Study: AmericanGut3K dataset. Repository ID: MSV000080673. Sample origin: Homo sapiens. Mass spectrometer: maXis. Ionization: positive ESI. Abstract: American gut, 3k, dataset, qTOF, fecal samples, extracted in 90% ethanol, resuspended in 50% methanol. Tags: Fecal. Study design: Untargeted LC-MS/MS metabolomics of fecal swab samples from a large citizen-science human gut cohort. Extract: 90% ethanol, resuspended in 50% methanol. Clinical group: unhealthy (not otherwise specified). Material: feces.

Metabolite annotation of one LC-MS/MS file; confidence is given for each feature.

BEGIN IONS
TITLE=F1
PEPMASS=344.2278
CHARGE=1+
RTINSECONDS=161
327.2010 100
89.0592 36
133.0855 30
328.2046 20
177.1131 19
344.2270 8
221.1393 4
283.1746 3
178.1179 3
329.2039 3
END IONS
Assigned ions: 327.2010 C14H31O8+, 89.0592 C4H9O2+. C14H30O8, seen as [M+NH4]+; assigned to heptaethylene glycol, OCCOCCOCCOCCOCCOCCOCCO. Likely class: Organooxygen compounds. (p = 0.97).
Candidates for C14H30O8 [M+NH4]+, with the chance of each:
97% heptaethylene glycol, OCCOCCOCCOCCOCCOCCOCCO
3% something else

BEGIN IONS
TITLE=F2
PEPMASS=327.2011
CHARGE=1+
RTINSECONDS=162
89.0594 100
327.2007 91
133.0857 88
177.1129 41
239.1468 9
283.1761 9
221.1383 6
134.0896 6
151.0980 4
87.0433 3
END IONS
C14H30O8, seen as [M+H]+; assigned to heptaethylene glycol, OCCOCCOCCOCCOCCOCCOCCO. Likely class: Organooxygen compounds. (p = 0.96).
Candidates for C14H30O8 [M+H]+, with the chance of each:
96% heptaethylene glycol, OCCOCCOCCOCCOCCOCCOCCO
4% something else

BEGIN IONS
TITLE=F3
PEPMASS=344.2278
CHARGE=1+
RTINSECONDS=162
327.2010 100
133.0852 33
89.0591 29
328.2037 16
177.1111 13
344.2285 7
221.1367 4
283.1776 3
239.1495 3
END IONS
C14H30O8, seen as [M+NH4]+; assigned to heptaethylene glycol, OCCOCCOCCOCCOCCOCCOCCO. Likely class: Organooxygen compounds. (p = 0.97).
Candidates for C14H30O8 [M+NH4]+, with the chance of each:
97% heptaethylene glycol, OCCOCCOCCOCCOCCOCCOCCO
3% something else

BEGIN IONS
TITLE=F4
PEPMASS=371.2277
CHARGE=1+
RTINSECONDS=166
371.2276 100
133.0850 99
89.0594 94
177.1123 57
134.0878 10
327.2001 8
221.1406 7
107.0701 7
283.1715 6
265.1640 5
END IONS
Assigned ions: 133.0850 C6H13O3+, 89.0594 C4H9O2+. Ion formula C16H35O9+; adduct and structure open. Likely class: Organooxygen compounds. (p = 0.99)

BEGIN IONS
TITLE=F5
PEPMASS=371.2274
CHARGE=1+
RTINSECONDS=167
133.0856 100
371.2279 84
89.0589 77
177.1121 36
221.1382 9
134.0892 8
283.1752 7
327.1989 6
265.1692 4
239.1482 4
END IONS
Fragments: 327.1989 C14H31O8+, 283.1752 C12H27O7+, 221.1382 C10H21O5+, 177.1121 C8H17O4+, 133.0856 C6H13O3+, 89.0589 C4H9O2+. Ion formula C16H35O9+; adduct and structure open. Likely class: Organooxygen compounds. (p = 0.99)

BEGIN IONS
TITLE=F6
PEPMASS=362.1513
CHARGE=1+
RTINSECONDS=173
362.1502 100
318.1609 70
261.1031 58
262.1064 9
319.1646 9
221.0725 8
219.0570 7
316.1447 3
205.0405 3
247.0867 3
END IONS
Assigned ions: 318.1609 C17H21FN3O2+, 261.1031 C14H14FN2O2+. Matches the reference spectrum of Levofloxacin. Formula C18H20FN3O4, ion [M+H]+, structure CC1COc2c(N3CCN(C)CC3)c(F)cc3c(=O)c(C(=O)O)cn1c23. Class: Quinolines and derivatives.

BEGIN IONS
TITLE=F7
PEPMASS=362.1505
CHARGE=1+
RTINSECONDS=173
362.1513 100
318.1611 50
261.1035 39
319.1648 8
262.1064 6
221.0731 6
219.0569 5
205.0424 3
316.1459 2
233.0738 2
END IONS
Losses: CO2 (carbon dioxide) to 318.1611, CH2O2 (formic acid (or H2O + CO)) to 316.1459. Levofloxacin, C18H20FN3O4, [M+H]+, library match (level 2). SMILES CC1COc2c(N3CCN(C)CC3)c(F)cc3c(=O)c(C(=O)O)cn1c23 Isomers are not excluded. (Quinolines and derivatives)

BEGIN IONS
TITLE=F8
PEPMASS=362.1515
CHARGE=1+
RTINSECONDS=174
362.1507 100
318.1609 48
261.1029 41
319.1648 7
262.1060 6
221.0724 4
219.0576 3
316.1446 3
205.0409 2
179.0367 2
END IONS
Fragment formulas: 318.1609 C17H21FN3O2+, 316.1446 C17H19FN3O2+, 261.1029 C14H14FN2O2+, 205.0409 C10H6FN2O2+. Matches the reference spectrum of Levofloxacin. Formula C18H20FN3O4, ion [M+H]+, structure CC1COc2c(N3CCN(C)CC3)c(F)cc3c(=O)c(C(=O)O)cn1c23. (Organoheterocyclic compounds > Quinolines and derivatives)

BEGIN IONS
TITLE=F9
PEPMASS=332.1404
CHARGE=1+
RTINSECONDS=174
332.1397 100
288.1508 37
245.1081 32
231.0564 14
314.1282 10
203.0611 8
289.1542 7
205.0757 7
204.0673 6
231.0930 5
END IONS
Fragments: 288.1508 C16H19FN3O+, 245.1081 C14H14FN2O+. C17H19FN3O3+; most likely C17H18FN3O3 as [M+H]+. No structure assigned. Likely class: Quinolines and derivatives. (p = 0.96)

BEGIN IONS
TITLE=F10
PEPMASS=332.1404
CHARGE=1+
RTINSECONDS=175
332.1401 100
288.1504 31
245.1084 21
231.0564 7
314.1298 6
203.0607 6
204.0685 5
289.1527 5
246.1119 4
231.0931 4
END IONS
Peaks explained: 314.1298 C17H17FN3O2+, 288.1504 C16H19FN3O+, 245.1084 C14H14FN2O+, 231.0564 C12H8FN2O2+. C17H19FN3O3+; most likely C17H18FN3O3 as [M+H]+. No structure assigned. Likely class: Quinolines and derivatives. (p = 0.97)

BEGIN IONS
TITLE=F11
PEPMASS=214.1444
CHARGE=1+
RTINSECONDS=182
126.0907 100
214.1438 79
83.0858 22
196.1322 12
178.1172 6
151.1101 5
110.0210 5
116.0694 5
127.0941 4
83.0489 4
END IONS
Assigned ions: 196.1322 C11H18NO2+, 126.0907 C7H12NO+, 116.0694 C5H10NO2+, 83.0858 C6H11+, 83.0489 C5H7O+. Ion formula C11H20NO3+; adduct and structure open. (p = 1.00)

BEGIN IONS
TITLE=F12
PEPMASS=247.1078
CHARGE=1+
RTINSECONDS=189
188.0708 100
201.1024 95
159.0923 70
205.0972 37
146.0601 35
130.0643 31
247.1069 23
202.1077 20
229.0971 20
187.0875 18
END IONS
Assigned ions: 229.0971 C13H13N2O2+, 205.0972 C11H13N2O2+, 201.1024 C12H13N2O+, 188.0708 C11H10NO2+, 146.0601 C9H8NO+, 130.0643 C9H8N+. C13H14N2O3, seen as [M+H]+. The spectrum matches N-Acetyltryptophan, CC(=O)NC(Cc1c[nH]c2ccccc12)C(=O)O (MSI level 2). (Organic acids and derivatives / Carboxylic acids and derivatives)

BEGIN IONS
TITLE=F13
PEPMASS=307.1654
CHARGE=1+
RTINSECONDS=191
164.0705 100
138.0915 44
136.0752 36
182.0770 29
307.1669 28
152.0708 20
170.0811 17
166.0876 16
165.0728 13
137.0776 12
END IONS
Peaks explained: 164.0705 C9H10NO2+, 138.0915 C8H12NO+. Ion formula C16H23N2O4+; adduct and structure open. (p = 0.99)

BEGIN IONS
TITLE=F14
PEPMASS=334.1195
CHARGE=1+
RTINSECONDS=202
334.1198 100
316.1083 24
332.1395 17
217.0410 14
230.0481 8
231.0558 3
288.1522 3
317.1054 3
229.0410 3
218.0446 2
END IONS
Peaks explained: 316.1083 C16H15FN3O3+, 217.0410 C11H6FN2O2+. C16H17FN3O4+; most likely C16H16FN3O4 as [M+H]+. No structure assigned. Likely class: Quinolines and derivatives. (p = 0.92).
Candidates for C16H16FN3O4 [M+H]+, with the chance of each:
17% O=CNCCNc1cc2c(cc1F)c(=O)c(C(=O)O)cn2C1CC1 (in silico)
8% CC1COc2c(N3CC(N)C3)c(F)cc3c(=O)c(C(=O)O)cn1c23
75% something else

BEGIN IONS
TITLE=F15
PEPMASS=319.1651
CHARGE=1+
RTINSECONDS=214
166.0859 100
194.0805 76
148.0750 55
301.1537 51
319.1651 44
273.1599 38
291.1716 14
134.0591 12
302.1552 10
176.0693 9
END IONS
Fragment formulas: 301.1537 C17H21N2O3+, 194.0805 C10H12NO3+, 166.0859 C9H12NO2+, 148.0750 C9H10NO+. C17H23N2O4+; most likely C17H22N2O4 as [M+H]+. No structure assigned. (p = 0.95)

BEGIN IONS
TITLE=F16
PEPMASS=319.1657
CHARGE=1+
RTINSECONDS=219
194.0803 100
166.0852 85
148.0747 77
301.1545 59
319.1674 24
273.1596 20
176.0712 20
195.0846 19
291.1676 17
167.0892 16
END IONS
Peaks explained: 301.1545 C17H21N2O3+, 273.1596 C16H21N2O2+, 194.0803 C10H12NO3+, 166.0852 C9H12NO2+, 148.0747 C9H10NO+. C17H23N2O4+; most likely C17H22N2O4 as [M+H]+. No structure assigned. (p = 0.94)

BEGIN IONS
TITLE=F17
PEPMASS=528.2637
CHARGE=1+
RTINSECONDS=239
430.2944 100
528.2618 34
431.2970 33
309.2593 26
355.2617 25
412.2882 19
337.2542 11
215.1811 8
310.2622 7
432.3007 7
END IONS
Assigned ions: 430.2944 C26H40NO4+, 355.2617 C24H35O2+, 309.2593 C20H37S+. C26H42NO8S+; most likely C26H41NO8S as [M+H]+. No structure assigned. Likely class: Steroids and steroid derivatives. (p = 0.95).
Candidates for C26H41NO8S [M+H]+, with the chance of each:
19% CC(CCC(=O)NCC(=O)O)C1CCC2C3CCC4CC(OS(=O)(=O)O)CCC4(C)C3CC(=O)C12C (in silico)
81% something else

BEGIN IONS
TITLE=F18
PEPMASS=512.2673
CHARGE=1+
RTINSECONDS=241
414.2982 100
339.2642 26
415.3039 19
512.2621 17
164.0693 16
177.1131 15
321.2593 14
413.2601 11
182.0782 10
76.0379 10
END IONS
Peaks explained: 414.2982 C26H40NO3+, 321.2593 C21H37S+, 164.0693 C9H10NO2+. Ion formula C26H42NO7S+; adduct and structure open. Likely class: Steroids and steroid derivatives. (p = 0.92)

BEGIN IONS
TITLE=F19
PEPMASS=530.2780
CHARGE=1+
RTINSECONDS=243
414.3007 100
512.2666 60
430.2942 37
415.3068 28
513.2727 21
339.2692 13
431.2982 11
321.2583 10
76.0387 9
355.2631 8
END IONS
Assigned ions: 512.2666 C26H42NO7S+, 430.2942 C26H40NO4+, 414.3007 C23H44NO3S+. C26H44NO8S+; most likely C26H43NO8S as [M+H]+. No structure assigned. Likely class: Steroids and steroid derivatives. (p = 0.99).
Candidates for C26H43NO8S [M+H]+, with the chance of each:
11% glycodeoxycholic acid 3-sulfate, CC(CCC(=O)NCC(=O)O)C1CCC2C3CCC4CC(OS(=O)(=O)O)CCC4(C)C3CC(O)C12C
4% CC(CCC(=O)NCC(=O)O)C1CCC2C3C(O)CC4CC(OS(=O)(=O)O)CCC4(C)C3CCC12C
85% something else

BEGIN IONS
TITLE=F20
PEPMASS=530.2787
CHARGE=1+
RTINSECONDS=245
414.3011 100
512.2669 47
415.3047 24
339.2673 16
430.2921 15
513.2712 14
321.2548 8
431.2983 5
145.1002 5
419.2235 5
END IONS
Assigned ions: 512.2669 C26H42NO7S+, 430.2921 C26H40NO4+, 414.3011 C23H44NO3S+, 339.2673 C24H35O+. C26H44NO8S+; most likely C26H43NO8S as [M+H]+. No structure assigned. Likely class: Steroids and steroid derivatives. (p = 0.98).
Candidates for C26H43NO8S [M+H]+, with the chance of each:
11% glycodeoxycholic acid 3-sulfate, CC(CCC(=O)NCC(=O)O)C1CCC2C3CCC4CC(OS(=O)(=O)O)CCC4(C)C3CC(O)C12C
4% CC(CCC(=O)NCC(=O)O)C1CCC2C3C(O)CC4CC(OS(=O)(=O)O)CCC4(C)C3CCC12C
85% something else
